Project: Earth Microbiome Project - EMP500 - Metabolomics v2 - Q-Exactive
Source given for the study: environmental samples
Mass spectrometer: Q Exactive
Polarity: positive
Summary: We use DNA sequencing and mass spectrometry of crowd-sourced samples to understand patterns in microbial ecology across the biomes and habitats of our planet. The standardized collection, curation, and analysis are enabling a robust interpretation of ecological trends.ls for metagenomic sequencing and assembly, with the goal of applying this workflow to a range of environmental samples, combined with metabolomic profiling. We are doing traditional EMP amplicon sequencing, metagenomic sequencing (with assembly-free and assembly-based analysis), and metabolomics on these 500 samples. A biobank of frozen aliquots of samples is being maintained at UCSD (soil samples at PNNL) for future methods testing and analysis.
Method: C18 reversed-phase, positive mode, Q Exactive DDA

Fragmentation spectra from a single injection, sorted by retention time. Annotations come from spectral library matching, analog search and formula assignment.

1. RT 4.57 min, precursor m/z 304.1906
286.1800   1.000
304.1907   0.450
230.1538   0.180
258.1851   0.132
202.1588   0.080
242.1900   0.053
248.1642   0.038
Composition C18H26NO3+; not identified further. Estimated probability 0.98.
Peak formulas, by exact mass: 304.1907 C18H26NO3+ (precursor) | 286.1800 C18H24NO2+ loss of H2O | 258.1851 C17H24NO+ loss of CH2O2 | 242.1900 C17H24N+ loss of CH2O3 | 230.1538 C15H20NO+ loss of C3H6O2 | 202.1588 C14H20N+ loss of C4H6O3

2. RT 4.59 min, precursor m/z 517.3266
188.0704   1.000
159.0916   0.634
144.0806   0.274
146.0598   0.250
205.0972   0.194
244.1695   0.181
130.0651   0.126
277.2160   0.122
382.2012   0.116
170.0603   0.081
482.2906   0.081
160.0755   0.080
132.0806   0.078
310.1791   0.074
C29H45N2O6+; most likely C29H44N2O6 as [M+H]+. No structure assigned. Likely class: Carboxylic acids and derivatives. Estimated probability 0.94.
Peak formulas, by exact mass: 482.2906 C29H40NO5+ loss of H2O + NH3 | 310.1791 C20H24NO2+ | 277.2160 C18H29O2+ | 244.1695 C16H22NO+ | 205.0972 C11H13N2O2+ | 188.0704 C11H10NO2+ | 170.0603 C11H8NO+ | 160.0755 C10H10NO+ | 159.0916 C10H11N2+ | 146.0598 C9H8NO+ | 144.0806 C10H10N+ | 132.0806 C9H10N+ | 130.0651 C9H8N+

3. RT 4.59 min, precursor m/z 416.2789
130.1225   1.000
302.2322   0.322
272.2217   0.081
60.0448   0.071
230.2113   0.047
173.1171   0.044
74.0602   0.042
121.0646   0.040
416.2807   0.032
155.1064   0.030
C25H38NO4+; most likely C25H37NO4 as [M+H]+. No structure assigned. Estimated probability 0.70.
Peak formulas, by exact mass: 416.2807 C25H38NO4+ (precursor) | 302.2322 C16H32NO4+ loss of C9H6 | 272.2217 C15H30NO3+ loss of C10H8O | 230.2113 C13H28NO2+ loss of C12H10O2 | 173.1171 C9H17O3+ | 130.1225 C7H16NO+ | 74.0602 C3H8NO+ | 60.0448 C2H6NO+

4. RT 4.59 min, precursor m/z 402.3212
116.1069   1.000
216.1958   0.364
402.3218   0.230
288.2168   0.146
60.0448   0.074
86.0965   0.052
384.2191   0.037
Tentative composition C22H44NO5+. This ion alone may not settle the call. Estimated probability 0.68.
Peak formulas, by exact mass: 402.3218 C22H44NO5+ (precursor) | 288.2168 C15H30NO4+ loss of C7H14O | 216.1958 C12H26NO2+ loss of C10H18O3 | 116.1069 C6H14NO+ | 86.0965 C5H12N+ | 60.0448 C2H6NO+

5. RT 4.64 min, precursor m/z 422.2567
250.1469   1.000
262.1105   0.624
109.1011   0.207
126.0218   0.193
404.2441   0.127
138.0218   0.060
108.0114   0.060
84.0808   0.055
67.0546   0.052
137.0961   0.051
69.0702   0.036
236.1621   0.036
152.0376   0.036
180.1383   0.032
C20H40NO6S+; most likely C20H39NO6S as [M+H]+. No structure assigned. Estimated probability 0.76.
Peak formulas, by exact mass: 262.1105 C11H20NO4S+ loss of C9H20O2 | 250.1469 C11H24NO3S+ loss of C9H16O3 | 138.0218 C3H8NO3S+ | 137.0961 C9H13O+ | 126.0218 C2H8NO3S+ | 109.1011 C8H13+ | 108.0114 C2H6NO2S+ | 84.0808 C5H10N+ | 67.0546 C5H7+

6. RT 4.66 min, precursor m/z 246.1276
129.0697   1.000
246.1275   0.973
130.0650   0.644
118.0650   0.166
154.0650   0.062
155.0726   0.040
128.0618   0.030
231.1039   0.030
Composition C18H16N+; not identified further. Estimated probability 1.00.
Peak formulas, by exact mass: 246.1275 C18H16N+ (precursor) | 154.0650 C11H8N+ loss of C7H8 | 130.0650 C9H8N+ loss of C9H8 | 129.0697 C10H9+ loss of C8H7N | 118.0650 C8H8N+ loss of C10H8

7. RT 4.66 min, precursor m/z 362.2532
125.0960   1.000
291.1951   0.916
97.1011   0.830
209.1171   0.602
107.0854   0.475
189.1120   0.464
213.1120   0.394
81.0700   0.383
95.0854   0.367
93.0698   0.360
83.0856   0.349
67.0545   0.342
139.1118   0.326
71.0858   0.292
C18H36NO6+; most likely C18H32O6 as [M+NH4]+. No structure assigned. Estimated probability 0.98.
Peak formulas, by exact mass: 291.1951 C18H27O3+ loss of H9NO3 | 189.1120 C9H17O4+ loss of C9H19NO2 | 139.1118 C9H15O+ | 125.0960 C8H13O+ | 107.0854 C8H11+ | 97.1011 C7H13+ | 95.0854 C7H11+ | 93.0698 C7H9+ | 83.0856 C6H11+ | 81.0700 C6H9+ | 71.0858 C5H11+ | 67.0545 C5H7+

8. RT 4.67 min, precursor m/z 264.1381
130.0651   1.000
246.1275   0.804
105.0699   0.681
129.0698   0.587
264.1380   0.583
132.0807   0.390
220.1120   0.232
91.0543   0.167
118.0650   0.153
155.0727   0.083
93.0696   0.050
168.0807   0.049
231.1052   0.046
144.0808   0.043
Composition C18H18NO+; not identified further. Likely class: Indoles and derivatives. Estimated probability 0.99.
Peak formulas, by exact mass: 264.1380 C18H18NO+ (precursor) | 246.1275 C18H16N+ loss of H2O | 220.1120 C16H14N+ loss of C2H4O | 168.0807 C12H10N+ loss of C6H8O | 144.0808 C10H10N+ loss of C8H8O | 132.0807 C9H10N+ loss of C9H8O | 130.0651 C9H8N+ loss of C9H10O | 129.0698 C10H9+ loss of C8H9NO | 118.0650 C8H8N+ loss of C10H10O | 105.0699 C8H9+ loss of C10H9NO | 93.0696 C7H9+ loss of C11H9NO | 91.0543 C7H7+ loss of C11H11NO

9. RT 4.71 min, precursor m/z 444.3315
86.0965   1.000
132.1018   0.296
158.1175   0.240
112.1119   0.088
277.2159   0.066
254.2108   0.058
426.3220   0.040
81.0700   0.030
Composition C24H46NO6+; not identified further. Likely class: Carboxylic acids and derivatives. Estimated probability 0.99.
Peak formulas, by exact mass: 254.2108 C15H28NO2+ loss of C9H18O4 | 158.1175 C8H16NO2+ | 132.1018 C6H14NO2+ | 112.1119 C7H14N+ | 86.0965 C5H12N+

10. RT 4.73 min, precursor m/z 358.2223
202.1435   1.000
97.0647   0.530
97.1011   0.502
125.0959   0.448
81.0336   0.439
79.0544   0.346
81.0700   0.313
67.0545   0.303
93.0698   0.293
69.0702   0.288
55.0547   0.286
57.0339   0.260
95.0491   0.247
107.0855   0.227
Composition C18H32NO6+; not identified further. Estimated probability 0.97.
Peak formulas, by exact mass: 202.1435 C10H20NO3+ loss of C8H12O3 | 125.0959 C8H13O+ | 107.0855 C8H11+ | 97.1011 C7H13+ | 97.0647 C6H9O+ | 95.0491 C6H7O+ | 93.0698 C7H9+ | 81.0700 C6H9+ | 81.0336 C5H5O+ | 79.0544 C6H7+ | 69.0702 C5H9+ | 67.0545 C5H7+ | 57.0339 C3H5O+ | 55.0547 C4H7+

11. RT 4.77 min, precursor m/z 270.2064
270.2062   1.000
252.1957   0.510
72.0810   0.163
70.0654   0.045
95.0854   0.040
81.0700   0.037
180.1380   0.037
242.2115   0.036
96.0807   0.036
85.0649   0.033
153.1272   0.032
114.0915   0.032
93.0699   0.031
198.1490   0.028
Composition C15H28NO3+; not identified further. Estimated probability 0.99.
Peak formulas, by exact mass: 270.2062 C15H28NO3+ (precursor) | 252.1957 C15H26NO2+ loss of H2O | 242.2115 C14H28NO2+ loss of CO | 198.1490 C11H20NO2+ loss of C4H8O | 180.1380 C11H18NO+ loss of C4H10O2 | 153.1272 C10H17O+ loss of C5H11NO2 | 114.0915 C6H12NO+ loss of C9H16O2 | 96.0807 C6H10N+ loss of C9H18O3 | 95.0854 C7H11+ loss of C8H17NO3 | 93.0699 C7H9+ loss of C8H19NO3 | 85.0649 C5H9O+ loss of C10H19NO2 | 81.0700 C6H9+ loss of C9H19NO3 | 72.0810 C4H10N+ loss of C11H18O3 | 70.0654 C4H8N+

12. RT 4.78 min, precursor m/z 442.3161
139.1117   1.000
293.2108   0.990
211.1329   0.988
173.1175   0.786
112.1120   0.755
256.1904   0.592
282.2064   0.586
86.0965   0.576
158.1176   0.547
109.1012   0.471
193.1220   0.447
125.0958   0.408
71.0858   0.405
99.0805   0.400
Composition C24H44NO6+; not identified further. Likely class: Carboxylic acids and derivatives. Estimated probability 0.95.
Peak formulas, by exact mass: 293.2108 C18H29O3+ loss of C6H15NO3 | 282.2064 C16H28NO3+ loss of C8H16O3 | 256.1904 C14H26NO3+ loss of C10H18O3 | 211.1329 C12H19O3+ | 193.1220 C12H17O2+ | 173.1175 C9H17O3+ | 158.1176 C8H16NO2+ | 139.1117 C9H15O+ | 125.0958 C8H13O+ | 112.1120 C7H14N+ | 109.1012 C8H13+ | 99.0805 C6H11O+ | 86.0965 C5H12N+ | 71.0858 C5H11+

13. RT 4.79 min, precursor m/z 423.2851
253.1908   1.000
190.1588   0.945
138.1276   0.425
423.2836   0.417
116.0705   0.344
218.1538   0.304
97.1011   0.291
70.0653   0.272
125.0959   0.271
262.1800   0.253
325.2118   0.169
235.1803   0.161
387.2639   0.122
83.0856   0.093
Tentative composition C23H39N2O5+. Estimated probability 0.85.
Peak formulas, by exact mass: 423.2836 C23H39N2O5+ (precursor) | 387.2639 C23H35N2O3+ loss of 2 H2O | 325.2118 C17H29N2O4+ loss of C6H10O | 262.1800 C16H24NO2+ loss of C7H15NO3 | 253.1908 C14H25N2O2+ loss of C9H14O3 | 235.1803 C14H23N2O+ loss of C9H16O4 | 218.1538 C14H20NO+ | 190.1588 C13H20N+ | 138.1276 C9H16N+ | 125.0959 C8H13O+ | 116.0705 C5H10NO2+ | 97.1011 C7H13+ | 83.0856 C6H11+ | 70.0653 C4H8N+

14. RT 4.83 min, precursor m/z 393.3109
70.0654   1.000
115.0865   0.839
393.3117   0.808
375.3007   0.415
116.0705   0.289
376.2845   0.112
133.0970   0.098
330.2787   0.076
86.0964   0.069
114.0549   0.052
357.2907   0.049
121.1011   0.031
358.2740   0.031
C23H41N2O3+; most likely C23H40N2O3 as [M+H]+. No structure assigned. Likely class: Fatty Acyls. Estimated probability 0.92.
Peak formulas, by exact mass: 393.3117 C23H41N2O3+ (precursor) | 376.2845 C23H38NO3+ loss of NH3 | 375.3007 C23H39N2O2+ loss of H2O | 357.2907 C23H37N2O+ loss of 2 H2O | 330.2787 C22H36NO+ loss of CH5NO2 | 133.0970 C5H13N2O2+ | 116.0705 C5H10NO2+ | 115.0865 C5H11N2O+ | 114.0549 C5H8NO2+ | 86.0964 C5H12N+ | 70.0654 C4H8N+

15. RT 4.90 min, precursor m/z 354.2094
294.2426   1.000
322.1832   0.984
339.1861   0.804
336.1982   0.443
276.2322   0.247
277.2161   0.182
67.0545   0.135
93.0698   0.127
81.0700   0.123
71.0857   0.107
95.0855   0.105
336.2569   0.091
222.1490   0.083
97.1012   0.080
Formula only (level 4): C19H31NO3S, [M+H]+.
Peak formulas, by exact mass: 339.1861 C18H29NO3S+• | 336.1982 C19H30NO2S+ loss of H2O | 322.1832 C18H28NO2S+ loss of CH4O | 294.2426 C18H32NO2+ loss of COS | 277.2161 C18H29O2+ loss of CH3NOS | 276.2322 C18H30NO+ loss of CH2O2S | 222.1490 C13H20NO2+ loss of C6H12OS | 97.1012 C7H13+ | 95.0855 C7H11+ | 93.0698 C7H9+ | 81.0700 C6H9+ | 71.0857 C5H11+ | 67.0545 C5H7+

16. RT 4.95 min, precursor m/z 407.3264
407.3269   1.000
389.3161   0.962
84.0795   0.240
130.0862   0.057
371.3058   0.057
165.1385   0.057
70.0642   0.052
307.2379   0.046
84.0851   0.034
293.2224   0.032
Composition C24H43N2O3+; not identified further. Estimated probability 0.99.
Peak formulas, by exact mass: 407.3269 C24H43N2O3+ (precursor) | 389.3161 C24H41N2O2+ loss of H2O | 371.3058 C24H39N2O+ loss of 2 H2O | 307.2379 C18H31N2O2+ loss of C6H12O | 165.1385 C10H17N2+ | 130.0862 C6H12NO2+ | 70.0642 C4H8N+

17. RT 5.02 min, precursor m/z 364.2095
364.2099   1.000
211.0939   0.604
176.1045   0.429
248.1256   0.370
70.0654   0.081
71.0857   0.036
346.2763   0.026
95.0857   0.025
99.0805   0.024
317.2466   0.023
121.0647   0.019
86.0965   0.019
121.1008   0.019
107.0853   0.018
C18H31NNaO5+; most likely C18H31NO5 as [M+Na]+. No structure assigned. Estimated probability 0.98.
Peak formulas, by exact mass: 364.2099 C18H31NNaO5+ (precursor) | 248.1256 C12H19NNaO3+ loss of C6H12O2 | 211.0939 C9H16NaO4+ loss of C9H15NO | 176.1045 C9H15NNaO+ loss of C9H16O4 | 99.0805 C6H11O+ | 95.0857 C7H11+ | 71.0857 C5H11+ | 70.0654 C4H8N+

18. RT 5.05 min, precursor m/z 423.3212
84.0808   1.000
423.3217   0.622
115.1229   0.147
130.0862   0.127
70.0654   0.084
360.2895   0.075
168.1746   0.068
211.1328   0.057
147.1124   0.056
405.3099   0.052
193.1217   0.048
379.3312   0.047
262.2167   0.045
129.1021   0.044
Composition C24H43N2O4+; not identified further. Likely class: Carboxylic acids and derivatives. Estimated probability 0.97.
Peak formulas, by exact mass: 423.3217 C24H43N2O4+ (precursor) | 405.3099 C24H41N2O3+ loss of H2O | 379.3312 C23H43N2O2+ loss of CO2 | 360.2895 C23H38NO2+ loss of CH5NO2 | 262.2167 C17H28NO+ loss of C7H15NO3 | 211.1328 C12H19O3+ | 193.1217 C12H17O2+ | 168.1746 C11H22N+ | 147.1124 C6H15N2O2+ | 130.0862 C6H12NO2+ | 129.1021 C6H13N2O+ | 115.1229 C6H15N2+ | 84.0808 C5H10N+ | 70.0654 C4H8N+

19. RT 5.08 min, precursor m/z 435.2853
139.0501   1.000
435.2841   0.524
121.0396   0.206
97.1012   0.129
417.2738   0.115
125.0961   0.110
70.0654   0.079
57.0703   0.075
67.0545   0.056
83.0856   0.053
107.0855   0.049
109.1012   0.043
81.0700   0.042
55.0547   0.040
Composition C24H39N2O5+; not identified further. Estimated probability 0.97.
Peak formulas, by exact mass: 435.2841 C24H39N2O5+ (precursor) | 417.2738 C24H37N2O4+ loss of H2O | 139.0501 C6H7N2O2+ | 125.0961 C8H13O+ | 121.0396 C6H5N2O+ | 109.1012 C8H13+ | 107.0855 C8H11+ | 97.1012 C7H13+ | 83.0856 C6H11+ | 81.0700 C6H9+ | 70.0654 C4H8N+ | 67.0545 C5H7+ | 57.0703 C4H9+ | 55.0547 C4H7+

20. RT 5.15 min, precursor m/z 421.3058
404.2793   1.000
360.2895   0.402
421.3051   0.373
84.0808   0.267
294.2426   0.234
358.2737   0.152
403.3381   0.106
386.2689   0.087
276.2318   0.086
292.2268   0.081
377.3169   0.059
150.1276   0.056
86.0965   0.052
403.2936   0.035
Composition C24H41N2O4+; not identified further. Estimated probability 0.97.
Peak formulas, by exact mass: 421.3051 C24H41N2O4+ (precursor) | 404.2793 C24H38NO4+ loss of NH3 | 386.2689 C24H36NO3+ loss of H2O + NH3 | 377.3169 C23H41N2O2+ loss of CO2 | 360.2895 C23H38NO2+ loss of CH3NO2 | 358.2737 C23H36NO2+ loss of CH5NO2 | 294.2426 C18H32NO2+ loss of C6H9NO2 | 292.2268 C18H30NO2+ loss of C6H11NO2 | 276.2318 C18H30NO+ loss of C6H11NO3 | 150.1276 C10H16N+ | 86.0965 C5H12N+ | 84.0808 C5H10N+

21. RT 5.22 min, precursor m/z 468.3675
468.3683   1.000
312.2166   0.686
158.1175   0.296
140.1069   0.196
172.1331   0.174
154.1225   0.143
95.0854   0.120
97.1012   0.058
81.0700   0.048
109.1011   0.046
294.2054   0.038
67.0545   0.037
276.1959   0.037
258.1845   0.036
Level 4: C27H50NO5+.
Peak formulas, by exact mass: 468.3683 C27H50NO5+ (precursor) | 312.2166 C17H30NO4+ loss of C10H20O | 294.2054 C17H28NO3+ loss of C10H22O2 | 172.1331 C9H18NO2+ | 158.1175 C8H16NO2+ | 154.1225 C9H16NO+ | 140.1069 C8H14NO+ | 109.1011 C8H13+ | 97.1012 C7H13+ | 95.0854 C7H11+ | 81.0700 C6H9+ | 67.0545 C5H7+

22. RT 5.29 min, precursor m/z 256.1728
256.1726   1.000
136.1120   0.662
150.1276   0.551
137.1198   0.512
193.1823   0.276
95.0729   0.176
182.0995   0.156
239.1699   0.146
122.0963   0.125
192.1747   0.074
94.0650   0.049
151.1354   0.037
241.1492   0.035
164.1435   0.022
C14H26NOS+; most likely C14H25NOS as [M+H]+. No structure assigned. Estimated probability 0.76.
Peak formulas, by exact mass: 256.1726 C14H26NOS+ (precursor) | 192.1747 C13H22N+ loss of CH4OS | 182.0995 C10H16NS+ loss of C4H10O | 150.1276 C10H16N+ loss of C4H10OS | 136.1120 C9H14N+ loss of C5H12OS | 122.0963 C8H12N+ loss of C6H14OS | 94.0650 C6H8N+ loss of C8H18OS

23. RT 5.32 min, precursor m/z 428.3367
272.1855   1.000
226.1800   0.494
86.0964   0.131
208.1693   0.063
Composition C24H46NO5+; not identified further. Estimated probability 0.93.
Peak formulas, by exact mass: 272.1855 C14H26NO4+ loss of C10H20O | 226.1800 C13H24NO2+ | 208.1693 C13H22NO+ | 86.0964 C5H12N+

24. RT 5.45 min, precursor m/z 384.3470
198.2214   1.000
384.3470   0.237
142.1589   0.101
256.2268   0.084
Composition C23H46NO3+; not identified further. Estimated probability 0.99.
Peak formulas, by exact mass: 384.3470 C23H46NO3+ (precursor) | 256.2268 C15H30NO2+ loss of C8H16O | 198.2214 C13H28N+ loss of C10H18O3 | 142.1589 C9H20N+

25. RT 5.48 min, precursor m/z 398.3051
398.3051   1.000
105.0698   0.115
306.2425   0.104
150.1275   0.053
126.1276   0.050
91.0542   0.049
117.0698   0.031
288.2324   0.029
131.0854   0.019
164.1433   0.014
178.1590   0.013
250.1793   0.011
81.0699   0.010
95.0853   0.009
Composition C26H40NO2+; not identified further. Estimated probability 0.98.
Peak formulas, by exact mass: 398.3051 C26H40NO2+ (precursor) | 306.2425 C19H32NO2+ loss of C7H8 | 288.2324 C19H30NO+ loss of C7H10O | 250.1793 C15H24NO2+ loss of C11H16 | 178.1590 C12H20N+ | 164.1433 C11H18N+ | 150.1275 C10H16N+ | 131.0854 C10H11+ | 126.1276 C8H16N+ | 117.0698 C9H9+ | 105.0698 C8H9+ | 95.0853 C7H11+ | 91.0542 C7H7+ | 81.0699 C6H9+

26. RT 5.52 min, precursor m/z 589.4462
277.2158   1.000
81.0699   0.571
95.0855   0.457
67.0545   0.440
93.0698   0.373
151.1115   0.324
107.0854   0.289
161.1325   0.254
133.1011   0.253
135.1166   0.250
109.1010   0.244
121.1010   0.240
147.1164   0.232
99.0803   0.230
Composition C36H61O6+; not identified further. Estimated probability 0.99.
Peak formulas, by exact mass: 277.2158 C18H29O2+ | 161.1325 C12H17+ | 151.1115 C10H15O+ | 147.1164 C11H15+ | 135.1166 C10H15+ | 133.1011 C10H13+ | 109.1010 C8H13+ | 107.0854 C8H11+ | 99.0803 C6H11O+ | 95.0855 C7H11+ | 93.0698 C7H9+ | 81.0699 C6H9+ | 67.0545 C5H7+

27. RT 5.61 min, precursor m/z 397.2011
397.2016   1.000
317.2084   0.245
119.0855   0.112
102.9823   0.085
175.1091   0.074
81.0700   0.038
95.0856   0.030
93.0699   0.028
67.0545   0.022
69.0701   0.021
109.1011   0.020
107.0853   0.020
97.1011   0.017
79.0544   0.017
C19H34NaO5S+; most likely C19H34O5S as [M+Na]+. No structure assigned. Estimated probability 0.94.
Peak formulas, by exact mass: 397.2016 C19H34NaO5S+ (precursor) | 317.2084 C18H30NaO3+ loss of CH4O2S | 175.1091 C10H16NaO+ | 119.0855 C9H11+ | 109.1011 C8H13+ | 107.0853 C8H11+ | 102.9823 CH4NaO2S+ | 97.1011 C7H13+ | 95.0856 C7H11+ | 93.0699 C7H9+ | 81.0700 C6H9+ | 79.0544 C6H7+ | 69.0701 C5H9+ | 67.0545 C5H7+

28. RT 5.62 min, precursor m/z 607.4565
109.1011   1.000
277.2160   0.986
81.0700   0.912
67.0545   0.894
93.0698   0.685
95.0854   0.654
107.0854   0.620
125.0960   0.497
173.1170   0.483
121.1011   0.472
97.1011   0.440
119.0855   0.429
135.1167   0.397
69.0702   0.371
Tentative composition C36H63O7+. This ion alone may not settle the call. Estimated probability 0.53.
Peak formulas, by exact mass: 277.2160 C18H29O2+ | 173.1170 C9H17O3+ | 135.1167 C10H15+ | 125.0960 C8H13O+ | 119.0855 C9H11+ | 109.1011 C8H13+ | 107.0854 C8H11+ | 97.1011 C7H13+ | 95.0854 C7H11+ | 93.0698 C7H9+ | 81.0700 C6H9+ | 69.0702 C5H9+ | 67.0545 C5H7+

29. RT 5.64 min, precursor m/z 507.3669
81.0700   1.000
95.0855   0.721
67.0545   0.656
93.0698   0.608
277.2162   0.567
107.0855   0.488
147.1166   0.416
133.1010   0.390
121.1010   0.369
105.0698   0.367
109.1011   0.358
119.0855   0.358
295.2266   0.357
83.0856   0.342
Composition C30H51O6+; not identified further. Estimated probability 0.98.
Peak formulas, by exact mass: 295.2266 C18H31O3+ | 277.2162 C18H29O2+ | 147.1166 C11H15+ | 133.1010 C10H13+ | 119.0855 C9H11+ | 109.1011 C8H13+ | 107.0855 C8H11+ | 105.0698 C8H9+ | 95.0855 C7H11+ | 93.0698 C7H9+ | 83.0856 C6H11+ | 81.0700 C6H9+ | 67.0545 C5H7+

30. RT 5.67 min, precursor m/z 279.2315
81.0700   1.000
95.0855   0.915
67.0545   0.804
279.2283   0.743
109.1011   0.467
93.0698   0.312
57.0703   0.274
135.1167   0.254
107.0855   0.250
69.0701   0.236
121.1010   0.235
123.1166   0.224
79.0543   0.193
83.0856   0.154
FA 18:2;O, C18H32O3, [M+H-H2O]+ (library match).
Peak formulas, by exact mass: 135.1167 C10H15+ loss of C8H16O2 | 123.1166 C9H15+ loss of C9H16O2 | 109.1011 C8H13+ loss of C10H18O2 | 107.0855 C8H11+ loss of C10H20O2 | 95.0855 C7H11+ loss of C11H20O2 | 93.0698 C7H9+ loss of C11H22O2 | 83.0856 C6H11+ loss of C12H20O2 | 81.0700 C6H9+ loss of C12H22O2 | 79.0543 C6H7+ | 69.0701 C5H9+ | 67.0545 C5H7+ | 57.0703 C4H9+

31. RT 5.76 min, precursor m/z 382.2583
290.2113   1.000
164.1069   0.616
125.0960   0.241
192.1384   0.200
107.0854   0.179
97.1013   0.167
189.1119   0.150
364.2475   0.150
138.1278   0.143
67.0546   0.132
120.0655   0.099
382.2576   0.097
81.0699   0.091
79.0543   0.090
C21H36NO5+; most likely C21H35NO5 as [M+H]+. No structure assigned. Estimated probability 0.94.
Peak formulas, by exact mass: 382.2576 C21H36NO5+ (precursor) | 364.2475 C21H34NO4+ loss of H2O | 290.2113 C18H28NO2+ loss of C3H8O3 | 192.1384 C12H18NO+ loss of C9H18O4 | 189.1119 C9H17O4+ loss of C12H19NO | 164.1069 C10H14NO+ | 138.1278 C9H16N+ | 125.0960 C8H13O+ | 120.0655 C4H10NO3+ | 107.0854 C8H11+ | 97.1013 C7H13+ | 81.0699 C6H9+ | 79.0543 C6H7+ | 67.0546 C5H7+

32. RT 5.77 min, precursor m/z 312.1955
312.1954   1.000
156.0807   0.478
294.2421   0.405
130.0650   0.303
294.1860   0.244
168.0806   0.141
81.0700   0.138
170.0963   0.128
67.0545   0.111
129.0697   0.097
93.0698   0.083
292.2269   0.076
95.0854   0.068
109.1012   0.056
Composition C20H26NO2+; not identified further. Estimated probability 0.99.
Peak formulas, by exact mass: 312.1954 C20H26NO2+ (precursor) | 294.1860 C20H24NO+ loss of H2O | 170.0963 C12H12N+ loss of C8H14O2 | 168.0806 C12H10N+ loss of C8H16O2 | 156.0807 C11H10N+ loss of C9H16O2 | 130.0650 C9H8N+ loss of C11H18O2 | 129.0697 C10H9+ loss of C10H17NO2 | 109.1012 C8H13+ | 95.0854 C7H11+ | 93.0698 C7H9+ | 81.0700 C6H9+ | 67.0545 C5H7+

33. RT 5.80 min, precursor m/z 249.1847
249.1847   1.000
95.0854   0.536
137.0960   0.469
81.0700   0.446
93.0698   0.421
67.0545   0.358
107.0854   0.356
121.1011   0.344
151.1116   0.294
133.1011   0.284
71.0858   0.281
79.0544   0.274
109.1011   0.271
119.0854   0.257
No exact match. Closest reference: FA 18:3;O ([M+H-H2O]+ 277.2162), shifted by -28.0313 (-C2H4). That gives C16H25O2+. The scaffold is a hypothesis.
Peak formulas, by exact mass: 249.1847 C16H25O2+ (precursor) | 151.1116 C10H15O+ loss of C6H10O | 137.0960 C9H13O+ loss of C7H12O | 133.1011 C10H13+ loss of C6H12O2 | 119.0854 C9H11+ loss of C7H14O2 | 109.1011 C8H13+ loss of C8H12O2 | 107.0854 C8H11+ loss of C8H14O2 | 95.0854 C7H11+ loss of C9H14O2 | 93.0698 C7H9+ loss of C9H16O2 | 81.0700 C6H9+ loss of C10H16O2 | 79.0544 C6H7+ loss of C10H18O2 | 71.0858 C5H11+ loss of C11H14O2 | 67.0545 C5H7+ loss of C11H18O2
